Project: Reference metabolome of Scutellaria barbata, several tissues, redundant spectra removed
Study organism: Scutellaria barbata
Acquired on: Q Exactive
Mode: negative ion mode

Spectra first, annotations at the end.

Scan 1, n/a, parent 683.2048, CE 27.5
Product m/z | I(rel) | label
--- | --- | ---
121.0297 | 418 | C7H5O2-
153.0560 | 337 | C8H9O3-
197.0457 | 999 | C9H9O5-
239.0564 | 321 | C11H11O6-
359.0989 | 146 | C15H19O10-
401.1091 | 153 | C17H21O11-
431.1204 | 179 | C18H23O12-
461.1298 | 138 | C19H25O13-
563.1620 | 462 | C23H31O16-
683.2078 | 156 | C27H39O20- (precursor)
Scan 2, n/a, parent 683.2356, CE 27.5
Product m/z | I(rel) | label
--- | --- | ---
59.0138 | 44 | C2H3O2-
82.9545 | 52 | 
133.0297 | 372 | C8H5O2-
135.0454 | 322 | C8H7O2-
161.0247 | 999 | C9H5O3-
179.0351 | 149 | C9H7O4-
314.1167 | 53 | 
323.0778 | 407 | C15H15O8-
329.1400 | 46 | C19H21O5-
683.2350 | 701 | C35H39O14- (precursor)
Scan 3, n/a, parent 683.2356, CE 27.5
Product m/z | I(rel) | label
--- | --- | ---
133.0298 | 418 | C8H5O2-
135.0455 | 250 | C8H7O2-
160.0535 | 73 | 
161.0247 | 999 | C9H5O3-
175.0764 | 50 | C11H11O2-
179.0351 | 142 | C9H7O4-
323.0774 | 209 | C15H15O8-
653.2250 | 579 | C34H37O13- (CH2O lost)
654.2266 | 48 | 
683.2347 | 303 | C35H39O14- (precursor)
Scan 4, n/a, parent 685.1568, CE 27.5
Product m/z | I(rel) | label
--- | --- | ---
96.9602 | 125 | 
133.0297 | 277 | C8H5O2-
134.0378 | 129 | C8H6O2-•
149.0608 | 101 | C9H9O2-
267.0881 | 124 | C13H15O6-
279.0878 | 248 | C14H15O6-
300.0278 | 715 | C15H8O7-•
315.0515 | 625 | C16H11O7-
341.1028 | 141 | C19H17O6-
369.0981 | 999 | C20H17O7-
Scan 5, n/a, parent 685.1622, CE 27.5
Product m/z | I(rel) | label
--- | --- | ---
97.0297 | 75 | C5H5O2-
137.0246 | 201 | C7H5O3-
139.0402 | 305 | C7H7O3-
153.0196 | 107 | C7H5O4-
160.0167 | 68 | 
165.0195 | 999 | C8H5O4-
175.0401 | 82 | C10H7O3-
193.0508 | 62 | C10H9O4-
345.0830 | 487 | C14H17O10-
489.1612 | 154 | C21H29O13-

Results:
1 (683.2048): Ion C27H39O20-, likely [M-H]- of C27H40O20; structure open. Likely class: Tannins. Estimated probability 0.97.
2 (683.2356): Ion C35H39O14-, likely [M-H]- of C35H40O14; structure open.
3 (683.2356): Ion C35H39O14-, likely [M-H]- of C35H40O14; structure open. Estimated probability 0.98.
4 (685.1568): Ion formula C36H29O14-; adduct and structure open.
5 (685.1622): Ion C29H33O19-; neutral C29H34O19, RDBE 13; structure open.
